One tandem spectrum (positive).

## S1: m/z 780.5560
(184.0766, 100) "C12H10NO+",(87.0496, 79),(203.1319, 26),(200.1253, 17),(780.5449, 13),(146.9839, 13) "C4H4O4P+",(261.1699, 10) "C13H25O5+",(117.0933, 10),(721.4757, 9),(597.4807, 8),(175.1363, 6),(399.2402, 5),(233.1764, 5) "C12H25O4+",(777.5293, 5),(417.2484, 5),(723.4886, 5),(707.4504, 5),(146.0939, 5),(145.0890, 5),(762.5077, 4),(591.3694, 4),(457.2757, 4) "C24H42O6P+"
ID: Lipid PC 36:5 (C44H78NO8P, [M+H]+); chains and positions are not fixed. RT 9.8 min.

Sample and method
Mass spectrometer: impact
Method: LC-MS C18 positive ESI, maXis Impact
Run type: blank
Accession: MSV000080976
